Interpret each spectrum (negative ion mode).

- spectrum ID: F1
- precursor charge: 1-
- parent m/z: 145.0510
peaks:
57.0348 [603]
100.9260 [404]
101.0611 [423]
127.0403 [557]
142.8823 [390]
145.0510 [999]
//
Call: Composition C6H9O4-; not identified further. Elutes at 1.8 min. Collision energy 30.
Assigned peaks: 57.0348 = C3H5O- loss of C3H4O3 | 101.0611 = C5H9O2- loss of CO2 | 127.0403 = C6H7O3- loss of H2O | 145.0510 = precursor

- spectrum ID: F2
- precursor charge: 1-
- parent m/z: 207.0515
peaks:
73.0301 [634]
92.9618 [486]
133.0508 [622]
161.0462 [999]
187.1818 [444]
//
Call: Composition C7H11O7-; not identified further. Elutes at 2.2 min. Collision energy 30.
Assigned peaks: 73.0301 = C3H5O2- | 133.0508 = C5H9O4- loss of C2H2O3 | 161.0462 = C6H9O5- loss of CH2O2

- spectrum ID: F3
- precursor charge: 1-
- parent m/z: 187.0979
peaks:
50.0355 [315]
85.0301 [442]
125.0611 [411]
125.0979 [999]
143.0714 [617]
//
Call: Composition C9H15O4-; not identified further. Elutes at 1.7 min. Collision energy 30.
Assigned peaks: 85.0301 = C4H5O2- | 125.0611 = C7H9O2- loss of C2H6O2 | 125.0979 = C8H13O- loss of CH2O3 | 143.0714 = C7H11O3- loss of C2H4O

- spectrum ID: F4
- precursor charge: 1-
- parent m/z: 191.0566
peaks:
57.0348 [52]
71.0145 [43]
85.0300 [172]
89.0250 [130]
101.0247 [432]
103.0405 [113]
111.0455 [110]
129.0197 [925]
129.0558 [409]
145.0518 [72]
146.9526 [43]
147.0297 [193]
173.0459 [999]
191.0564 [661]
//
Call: Composition C7H11O6-; not identified further. Elutes at 2.0 min. Collision energy 30.
Assigned peaks: 57.0348 = C3H5O- | 71.0145 = C3H3O2- | 85.0300 = C4H5O2- | 89.0250 = C3H5O3- | 101.0247 = C4H5O3- loss of C3H6O3 | 103.0405 = C4H7O3- loss of C3H4O3 | 111.0455 = C6H7O2- loss of CH4O4 | 129.0197 = C5H5O4- loss of C2H6O2 | 129.0558 = C6H9O3- loss of CH2O3 | 145.0518 = C6H9O4- loss of CH2O2 | 147.0297 = C5H7O5- loss of C2H4O | 173.0459 = C7H9O5- loss of H2O | 191.0564 = precursor

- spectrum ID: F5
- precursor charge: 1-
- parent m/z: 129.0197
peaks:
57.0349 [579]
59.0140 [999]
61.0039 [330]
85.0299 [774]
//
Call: Likely formula C5H6O4 ([M-H]-, ion C5H5O4-). Elutes at 2.0 min. Collision energy 30.
Assigned peaks: 57.0349 = C3H5O- loss of C2O3 | 59.0140 = C2H3O2- loss of C3H2O2 | 85.0299 = C4H5O2- loss of CO2
Candidates for C5H6O4 [M-H]-, with the chance of each: Acetylpyruvic acid, CC(=O)CC(=O)C(=O)O: 0.19 | 2,5-dioxopentanoic acid, O=CCCC(=O)C(=O)O: 0.11 | O=C1CCC(C(=O)O)O1: 0.05 | other: 0.65

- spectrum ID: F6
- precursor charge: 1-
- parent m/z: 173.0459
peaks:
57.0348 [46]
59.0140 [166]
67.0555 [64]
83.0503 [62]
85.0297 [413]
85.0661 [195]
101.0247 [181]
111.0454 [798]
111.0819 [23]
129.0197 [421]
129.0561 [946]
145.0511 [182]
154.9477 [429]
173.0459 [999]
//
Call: Likely formula C7H10O5 ([M-H]-, ion C7H9O5-). Elutes at 2.0 min. Collision energy 30.
Assigned peaks: 57.0348 = C3H5O- | 59.0140 = C2H3O2- | 67.0555 = C5H7- | 83.0503 = C5H7O- loss of C2H2O4 | 85.0297 = C4H5O2- loss of C3H4O3 | 85.0661 = C5H9O- loss of C2O4 | 101.0247 = C4H5O3- loss of C3H4O2 | 111.0454 = C6H7O2- loss of CH2O3 | 129.0197 = C5H5O4- loss of C2H4O | 129.0561 = C6H9O3- loss of CO2 | 145.0511 = C6H9O4- loss of CO | 173.0459 = precursor
Candidates for C7H10O5 [M-H]-, with the chance of each: 2-Oxoheptanedioic acid, O=C(O)CCCCC(=O)C(=O)O: 0.30 | C=C(C(=O)O)C(O)CCC(=O)O (in silico): 0.05 | 2-(2-oxoethyl)pentanedioic acid, O=CCC(CCC(=O)O)C(=O)O: 0.04 | O=C(O)CCC1OC(=O)CC1O (in silico): 0.03 | other: 0.58

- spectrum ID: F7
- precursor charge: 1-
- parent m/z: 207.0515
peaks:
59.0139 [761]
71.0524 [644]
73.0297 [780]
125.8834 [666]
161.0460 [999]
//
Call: Composition C7H11O7-; not identified further. Elutes at 1.9 min. Collision energy 30.
Assigned peaks: 59.0139 = C2H3O2- | 73.0297 = C3H5O2- | 161.0460 = C6H9O5- loss of CH2O2

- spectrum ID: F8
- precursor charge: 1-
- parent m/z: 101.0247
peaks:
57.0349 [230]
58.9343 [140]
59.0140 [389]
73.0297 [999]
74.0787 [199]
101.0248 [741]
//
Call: Composition C4H5O3-; not identified further. Elutes at 2.1 min. Collision energy 30.
Assigned peaks: 57.0349 = C3H5O- loss of CO2 | 59.0140 = C2H3O2- loss of C2H2O | 73.0297 = C3H5O2- loss of CO | 101.0248 = precursor

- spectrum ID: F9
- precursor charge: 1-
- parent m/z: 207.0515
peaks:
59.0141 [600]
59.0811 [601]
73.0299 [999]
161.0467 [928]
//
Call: Composition C7H11O7-; not identified further. Elutes at 2.1 min. Collision energy 30.
Assigned peaks: 59.0141 = C2H3O2- | 73.0299 = C3H5O2- | 161.0467 = C6H9O5- loss of CH2O2

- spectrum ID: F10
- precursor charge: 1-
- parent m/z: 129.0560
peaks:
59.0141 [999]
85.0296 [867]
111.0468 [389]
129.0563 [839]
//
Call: Composition C6H9O3-; not identified further. Elutes at 2.0 min. Collision energy 30.
Assigned peaks: 59.0141 = C2H3O2- loss of C4H6O | 85.0296 = C4H5O2- loss of C2H4O | 129.0563 = precursor

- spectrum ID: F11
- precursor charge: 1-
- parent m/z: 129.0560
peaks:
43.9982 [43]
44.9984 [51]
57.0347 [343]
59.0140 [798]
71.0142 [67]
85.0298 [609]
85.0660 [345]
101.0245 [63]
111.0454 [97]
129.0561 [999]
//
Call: Composition C6H9O3-; not identified further. Elutes at 1.9 min. Collision energy 30.
Assigned peaks: 44.9984 = CHO2- loss of C5H8O | 57.0347 = C3H5O- loss of C3H4O2 | 59.0140 = C2H3O2- loss of C4H6O | 71.0142 = C3H3O2- loss of C3H6O | 85.0298 = C4H5O2- loss of C2H4O | 85.0660 = C5H9O- loss of CO2 | 101.0245 = C4H5O3- loss of C2H4 | 111.0454 = C6H7O2- loss of H2O | 129.0561 = precursor

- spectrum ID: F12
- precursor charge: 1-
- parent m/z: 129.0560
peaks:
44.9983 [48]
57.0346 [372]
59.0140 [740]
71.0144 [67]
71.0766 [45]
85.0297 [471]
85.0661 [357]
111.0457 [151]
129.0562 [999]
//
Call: Composition C6H9O3-; not identified further. Elutes at 1.7 min. Collision energy 30.
Assigned peaks: 44.9983 = CHO2- loss of C5H8O | 57.0346 = C3H5O- loss of C3H4O2 | 59.0140 = C2H3O2- loss of C4H6O | 71.0144 = C3H3O2- loss of C3H6O | 85.0297 = C4H5O2- loss of C2H4O | 85.0661 = C5H9O- loss of CO2 | 111.0457 = C6H7O2- loss of H2O | 129.0562 = precursor

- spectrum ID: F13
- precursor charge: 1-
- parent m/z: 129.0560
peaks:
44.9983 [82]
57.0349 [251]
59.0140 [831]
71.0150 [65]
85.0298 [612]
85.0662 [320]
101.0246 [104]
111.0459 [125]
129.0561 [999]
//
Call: Composition C6H9O3-; not identified further. Elutes at 2.2 min. Collision energy 30.
Assigned peaks: 44.9983 = CHO2- loss of C5H8O | 57.0349 = C3H5O- loss of C3H4O2 | 59.0140 = C2H3O2- loss of C4H6O | 71.0150 = C3H3O2- loss of C3H6O | 85.0298 = C4H5O2- loss of C2H4O | 85.0662 = C5H9O- loss of CO2 | 101.0246 = C4H5O3- loss of C2H4 | 111.0459 = C6H7O2- loss of H2O | 129.0561 = precursor

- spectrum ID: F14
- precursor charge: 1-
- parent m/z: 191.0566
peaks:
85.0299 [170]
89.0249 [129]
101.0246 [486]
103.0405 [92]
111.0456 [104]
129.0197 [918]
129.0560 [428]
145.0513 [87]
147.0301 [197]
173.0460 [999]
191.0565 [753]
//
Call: Composition C7H11O6-; not identified further. Elutes at 2.0 min. Collision energy 30.
Assigned peaks: 85.0299 = C4H5O2- | 89.0249 = C3H5O3- | 101.0246 = C4H5O3- loss of C3H6O3 | 103.0405 = C4H7O3- loss of C3H4O3 | 111.0456 = C6H7O2- loss of CH4O4 | 129.0197 = C5H5O4- loss of C2H6O2 | 129.0560 = C6H9O3- loss of CH2O3 | 145.0513 = C6H9O4- loss of CH2O2 | 147.0301 = C5H7O5- loss of C2H4O | 173.0460 = C7H9O5- loss of H2O | 191.0565 = precursor

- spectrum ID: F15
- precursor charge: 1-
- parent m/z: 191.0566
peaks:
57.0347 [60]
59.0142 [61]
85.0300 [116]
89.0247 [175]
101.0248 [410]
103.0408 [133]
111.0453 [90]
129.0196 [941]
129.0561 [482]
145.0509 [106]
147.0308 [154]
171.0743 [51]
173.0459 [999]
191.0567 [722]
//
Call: Composition C7H11O6-; not identified further. Elutes at 1.9 min. Collision energy 30.
Assigned peaks: 57.0347 = C3H5O- | 59.0142 = C2H3O2- | 85.0300 = C4H5O2- | 89.0247 = C3H5O3- | 101.0248 = C4H5O3- loss of C3H6O3 | 103.0408 = C4H7O3- loss of C3H4O3 | 111.0453 = C6H7O2- loss of CH4O4 | 129.0196 = C5H5O4- loss of C2H6O2 | 129.0561 = C6H9O3- loss of CH2O3 | 145.0509 = C6H9O4- loss of CH2O2 | 147.0308 = C5H7O5- loss of C2H4O | 173.0459 = C7H9O5- loss of H2O | 191.0567 = precursor

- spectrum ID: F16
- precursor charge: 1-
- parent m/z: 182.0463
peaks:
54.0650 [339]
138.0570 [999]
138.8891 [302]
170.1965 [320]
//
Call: Likely formula C8H9NO4 ([M-H]-, ion C8H8NO4-). Elutes at 2.1 min. Collision energy 30.
Assigned peaks: 138.0570 = C7H8NO2- loss of CO2
Candidates for C8H9NO4 [M-H]-, with the chance of each: Dihydroxyphenylglycine, NC(C(=O)O)c1cc(O)cc(O)c1: 0.30 | other: 0.70

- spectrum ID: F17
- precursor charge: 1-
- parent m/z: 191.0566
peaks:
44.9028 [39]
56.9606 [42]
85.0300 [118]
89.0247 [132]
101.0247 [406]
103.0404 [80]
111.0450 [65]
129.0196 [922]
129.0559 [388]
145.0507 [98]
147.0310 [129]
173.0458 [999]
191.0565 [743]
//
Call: Composition C7H11O6-; not identified further. Elutes at 2.1 min. Collision energy 30.
Assigned peaks: 85.0300 = C4H5O2- | 89.0247 = C3H5O3- | 101.0247 = C4H5O3- loss of C3H6O3 | 103.0404 = C4H7O3- loss of C3H4O3 | 111.0450 = C6H7O2- loss of CH4O4 | 129.0196 = C5H5O4- loss of C2H6O2 | 129.0559 = C6H9O3- loss of CH2O3 | 145.0507 = C6H9O4- loss of CH2O2 | 147.0310 = C5H7O5- loss of C2H4O | 173.0458 = C7H9O5- loss of H2O | 191.0565 = precursor

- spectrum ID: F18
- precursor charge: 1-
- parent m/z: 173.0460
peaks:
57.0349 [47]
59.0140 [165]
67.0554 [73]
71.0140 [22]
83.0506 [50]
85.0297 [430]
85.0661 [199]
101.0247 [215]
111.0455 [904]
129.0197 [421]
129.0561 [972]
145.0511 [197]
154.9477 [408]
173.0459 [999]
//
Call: Composition C7H9O5-; not identified further. Elutes at 2.1 min. Collision energy 30.
Assigned peaks: 57.0349 = C3H5O- | 59.0140 = C2H3O2- | 67.0554 = C5H7- | 83.0506 = C5H7O- loss of C2H2O4 | 85.0297 = C4H5O2- loss of C3H4O3 | 85.0661 = C5H9O- loss of C2O4 | 101.0247 = C4H5O3- loss of C3H4O2 | 111.0455 = C6H7O2- loss of CH2O3 | 129.0197 = C5H5O4- loss of C2H4O | 129.0561 = C6H9O3- loss of CO2 | 145.0511 = C6H9O4- loss of CO | 173.0459 = precursor

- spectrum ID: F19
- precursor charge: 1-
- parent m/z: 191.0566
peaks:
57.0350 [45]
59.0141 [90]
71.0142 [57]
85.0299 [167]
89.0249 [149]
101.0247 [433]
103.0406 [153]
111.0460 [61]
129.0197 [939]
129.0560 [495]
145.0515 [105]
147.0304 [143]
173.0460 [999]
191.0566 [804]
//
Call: Composition C7H11O6-; not identified further. Elutes at 1.8 min. Collision energy 30.
Assigned peaks: 57.0350 = C3H5O- | 59.0141 = C2H3O2- | 71.0142 = C3H3O2- | 85.0299 = C4H5O2- | 89.0249 = C3H5O3- | 101.0247 = C4H5O3- loss of C3H6O3 | 103.0406 = C4H7O3- loss of C3H4O3 | 111.0460 = C6H7O2- loss of CH4O4 | 129.0197 = C5H5O4- loss of C2H6O2 | 129.0560 = C6H9O3- loss of CH2O3 | 145.0515 = C6H9O4- loss of CH2O2 | 147.0304 = C5H7O5- loss of C2H4O | 173.0460 = C7H9O5- loss of H2O | 191.0566 = precursor

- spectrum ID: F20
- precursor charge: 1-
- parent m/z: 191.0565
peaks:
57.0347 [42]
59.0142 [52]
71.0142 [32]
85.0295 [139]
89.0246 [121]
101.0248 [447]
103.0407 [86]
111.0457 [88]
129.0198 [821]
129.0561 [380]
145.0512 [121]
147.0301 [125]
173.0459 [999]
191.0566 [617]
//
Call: Composition C7H11O6-; not identified further. Elutes at 1.8 min. Collision energy 30.
Assigned peaks: 57.0347 = C3H5O- | 59.0142 = C2H3O2- | 85.0295 = C4H5O2- | 89.0246 = C3H5O3- | 101.0248 = C4H5O3- loss of C3H6O3 | 103.0407 = C4H7O3- loss of C3H4O3 | 111.0457 = C6H7O2- loss of CH4O4 | 129.0198 = C5H5O4- loss of C2H6O2 | 129.0561 = C6H9O3- loss of CH2O3 | 145.0512 = C6H9O4- loss of CH2O2 | 147.0301 = C5H7O5- loss of C2H4O | 173.0459 = C7H9O5- loss of H2O | 191.0566 = precursor

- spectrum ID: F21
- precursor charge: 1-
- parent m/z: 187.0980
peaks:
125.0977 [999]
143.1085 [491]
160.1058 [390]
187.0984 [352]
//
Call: Likely formula C9H16O4 ([M-H]-, ion C9H15O4-). Elutes at 1.8 min. Collision energy 30.
Assigned peaks: 125.0977 = C8H13O- loss of CH2O3 | 143.1085 = C8H15O2- loss of CO2 | 187.0984 = precursor
Candidates for C9H16O4 [M-H]-, with the chance of each: Azelaic acid, O=C(O)CCCCCCCC(=O)O: 0.30 | other: 0.70

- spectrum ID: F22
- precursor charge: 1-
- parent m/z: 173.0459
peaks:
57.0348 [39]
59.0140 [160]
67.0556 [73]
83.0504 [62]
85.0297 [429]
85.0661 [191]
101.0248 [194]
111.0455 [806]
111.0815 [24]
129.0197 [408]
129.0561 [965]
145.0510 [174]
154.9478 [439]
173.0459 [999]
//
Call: Likely formula C7H10O5 ([M-H]-, ion C7H9O5-). Elutes at 1.8 min. Collision energy 30.
Assigned peaks: 57.0348 = C3H5O- | 59.0140 = C2H3O2- | 67.0556 = C5H7- | 83.0504 = C5H7O- loss of C2H2O4 | 85.0297 = C4H5O2- loss of C3H4O3 | 85.0661 = C5H9O- loss of C2O4 | 101.0248 = C4H5O3- loss of C3H4O2 | 111.0455 = C6H7O2- loss of CH2O3 | 129.0197 = C5H5O4- loss of C2H4O | 129.0561 = C6H9O3- loss of CO2 | 145.0510 = C6H9O4- loss of CO | 173.0459 = precursor
Candidates for C7H10O5 [M-H]-, with the chance of each: 2-Oxoheptanedioic acid, O=C(O)CCCCC(=O)C(=O)O: 0.30 | C=C(C(=O)O)C(O)CCC(=O)O (in silico): 0.05 | 2-(2-oxoethyl)pentanedioic acid, O=CCC(CCC(=O)O)C(=O)O: 0.04 | O=C(O)CCC1OC(=O)CC1O (in silico): 0.03 | other: 0.58

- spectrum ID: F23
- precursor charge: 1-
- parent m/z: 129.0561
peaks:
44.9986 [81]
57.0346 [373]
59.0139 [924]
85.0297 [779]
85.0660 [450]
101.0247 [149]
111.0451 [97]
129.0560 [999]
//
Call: Composition C6H9O3-; not identified further. Elutes at 2.1 min. Collision energy 30.
Assigned peaks: 44.9986 = CHO2- loss of C5H8O | 57.0346 = C3H5O- loss of C3H4O2 | 59.0139 = C2H3O2- loss of C4H6O | 85.0297 = C4H5O2- loss of C2H4O | 85.0660 = C5H9O- loss of CO2 | 101.0247 = C4H5O3- loss of C2H4 | 111.0451 = C6H7O2- loss of H2O | 129.0560 = precursor

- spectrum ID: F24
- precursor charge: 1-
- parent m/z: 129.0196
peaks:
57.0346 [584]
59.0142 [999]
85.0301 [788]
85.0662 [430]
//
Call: Likely formula C5H6O4 ([M-H]-, ion C5H5O4-). Elutes at 1.8 min. Collision energy 30.
Assigned peaks: 57.0346 = C3H5O- loss of C2O3 | 59.0142 = C2H3O2- loss of C3H2O2 | 85.0301 = C4H5O2- loss of CO2
Candidates for C5H6O4 [M-H]-, with the chance of each: Itaconic acid, C=C(CC(=O)O)C(=O)O: 0.19 | Acetylpyruvic acid, CC(=O)CC(=O)C(=O)O: 0.09 | 3-hydroxy-3-methyloxolane-2,5-dione, CC1(O)CC(=O)OC1=O: 0.04 | O=C1CCC(C(=O)O)O1: 0.04 | other: 0.64

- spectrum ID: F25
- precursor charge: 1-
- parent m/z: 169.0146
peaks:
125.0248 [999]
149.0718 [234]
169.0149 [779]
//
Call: Composition C7H5O5-; not identified further. Elutes at 1.8 min. Collision energy 30.
Assigned peaks: 125.0248 = C6H5O3- loss of CO2 | 169.0149 = precursor

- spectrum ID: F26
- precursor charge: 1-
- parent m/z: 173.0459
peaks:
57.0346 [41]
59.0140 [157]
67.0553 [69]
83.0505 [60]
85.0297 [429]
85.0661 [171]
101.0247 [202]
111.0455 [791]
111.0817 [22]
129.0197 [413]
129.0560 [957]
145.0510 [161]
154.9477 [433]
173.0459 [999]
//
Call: Likely formula C7H10O5 ([M-H]-, ion C7H9O5-). Elutes at 1.9 min. Collision energy 30.
Assigned peaks: 57.0346 = C3H5O- | 59.0140 = C2H3O2- | 67.0553 = C5H7- | 83.0505 = C5H7O- loss of C2H2O4 | 85.0297 = C4H5O2- loss of C3H4O3 | 85.0661 = C5H9O- loss of C2O4 | 101.0247 = C4H5O3- loss of C3H4O2 | 111.0455 = C6H7O2- loss of CH2O3 | 129.0197 = C5H5O4- loss of C2H4O | 129.0560 = C6H9O3- loss of CO2 | 145.0510 = C6H9O4- loss of CO | 173.0459 = precursor
Candidates for C7H10O5 [M-H]-, with the chance of each: 2-Oxoheptanedioic acid, O=C(O)CCCCC(=O)C(=O)O: 0.30 | C=C(C(=O)O)C(O)CCC(=O)O (in silico): 0.05 | 2-(2-oxoethyl)pentanedioic acid, O=CCC(CCC(=O)O)C(=O)O: 0.04 | O=C(O)CCC1OC(=O)CC1O (in silico): 0.03 | other: 0.58

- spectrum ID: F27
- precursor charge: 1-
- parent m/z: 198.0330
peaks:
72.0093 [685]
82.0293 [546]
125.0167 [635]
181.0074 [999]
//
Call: Composition C9H9ClNO2-; not identified further. Likely class: Carboxylic acids and derivatives. Elutes at 1.9 min. Collision energy 30.
Assigned peaks: 72.0093 = C2H2NO2- | 82.0293 = C4H4NO- | 125.0167 = C7H6Cl- loss of C2H3NO2 | 181.0074 = C9H6ClO2- loss of NH3

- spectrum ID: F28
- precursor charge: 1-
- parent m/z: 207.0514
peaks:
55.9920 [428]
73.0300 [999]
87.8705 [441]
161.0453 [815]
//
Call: Composition C7H11O7-; not identified further. Elutes at 1.8 min. Collision energy 30.
Assigned peaks: 73.0300 = C3H5O2- | 161.0453 = C6H9O5- loss of CH2O2

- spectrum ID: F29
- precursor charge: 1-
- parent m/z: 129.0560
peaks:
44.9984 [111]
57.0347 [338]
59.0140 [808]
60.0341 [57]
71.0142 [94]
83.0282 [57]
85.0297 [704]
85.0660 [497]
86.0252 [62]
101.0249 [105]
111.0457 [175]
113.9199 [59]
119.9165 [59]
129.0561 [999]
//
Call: Composition C6H9O3-; not identified further. Elutes at 1.9 min. Collision energy 30.
Assigned peaks: 44.9984 = CHO2- loss of C5H8O | 57.0347 = C3H5O- loss of C3H4O2 | 59.0140 = C2H3O2- loss of C4H6O | 71.0142 = C3H3O2- loss of C3H6O | 85.0297 = C4H5O2- loss of C2H4O | 85.0660 = C5H9O- loss of CO2 | 101.0249 = C4H5O3- loss of C2H4 | 111.0457 = C6H7O2- loss of H2O | 129.0561 = precursor

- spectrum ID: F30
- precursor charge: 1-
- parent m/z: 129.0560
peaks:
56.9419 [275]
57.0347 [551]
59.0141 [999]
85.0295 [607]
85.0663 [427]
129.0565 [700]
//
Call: Composition C6H9O3-; not identified further. Elutes at 1.8 min. Collision energy 30.
Assigned peaks: 57.0347 = C3H5O- loss of C3H4O2 | 59.0141 = C2H3O2- loss of C4H6O | 85.0295 = C4H5O2- loss of C2H4O | 85.0663 = C5H9O- loss of CO2 | 129.0565 = precursor

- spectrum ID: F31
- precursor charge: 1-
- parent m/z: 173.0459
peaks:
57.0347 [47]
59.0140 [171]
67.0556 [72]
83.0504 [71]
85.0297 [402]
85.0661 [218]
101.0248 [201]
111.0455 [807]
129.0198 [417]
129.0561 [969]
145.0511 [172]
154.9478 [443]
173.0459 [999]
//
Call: Likely formula C7H10O5 ([M-H]-, ion C7H9O5-). Elutes at 2.0 min. Collision energy 30.
Assigned peaks: 57.0347 = C3H5O- | 59.0140 = C2H3O2- | 67.0556 = C5H7- | 83.0504 = C5H7O- loss of C2H2O4 | 85.0297 = C4H5O2- loss of C3H4O3 | 85.0661 = C5H9O- loss of C2O4 | 101.0248 = C4H5O3- loss of C3H4O2 | 111.0455 = C6H7O2- loss of CH2O3 | 129.0198 = C5H5O4- loss of C2H4O | 129.0561 = C6H9O3- loss of CO2 | 145.0511 = C6H9O4- loss of CO | 173.0459 = precursor
Candidates for C7H10O5 [M-H]-, with the chance of each: 2-Oxoheptanedioic acid, O=C(O)CCCCC(=O)C(=O)O: 0.30 | C=C(C(=O)O)C(O)CCC(=O)O (in silico): 0.05 | 2-(2-oxoethyl)pentanedioic acid, O=CCC(CCC(=O)O)C(=O)O: 0.04 | O=C(O)CCC1OC(=O)CC1O (in silico): 0.03 | other: 0.58

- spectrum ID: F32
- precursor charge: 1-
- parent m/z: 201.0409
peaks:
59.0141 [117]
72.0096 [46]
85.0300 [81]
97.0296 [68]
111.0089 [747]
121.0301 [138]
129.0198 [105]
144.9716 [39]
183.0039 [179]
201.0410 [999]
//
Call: Composition C8H9O6-; not identified further. Elutes at 1.8 min. Collision energy 30.
Assigned peaks: 59.0141 = C2H3O2- | 85.0300 = C4H5O2- | 97.0296 = C5H5O2- | 111.0089 = C5H3O3- loss of C3H6O3 | 121.0301 = C7H5O2- loss of CH4O4 | 129.0198 = C5H5O4- loss of C3H4O2 | 201.0410 = precursor

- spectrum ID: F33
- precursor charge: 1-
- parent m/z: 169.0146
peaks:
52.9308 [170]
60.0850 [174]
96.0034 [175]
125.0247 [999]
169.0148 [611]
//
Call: Composition C7H5O5-; not identified further. Elutes at 2.0 min. Collision energy 30.
Assigned peaks: 125.0247 = C6H5O3- loss of CO2 | 169.0148 = precursor

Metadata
Acquired on: Thermo Orbitrap Exploris 120
Material: sterilized milk culture
Treatment: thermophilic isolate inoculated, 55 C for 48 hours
Method: negative ion mode
Group: thermophile
Strain: isolate CR2
This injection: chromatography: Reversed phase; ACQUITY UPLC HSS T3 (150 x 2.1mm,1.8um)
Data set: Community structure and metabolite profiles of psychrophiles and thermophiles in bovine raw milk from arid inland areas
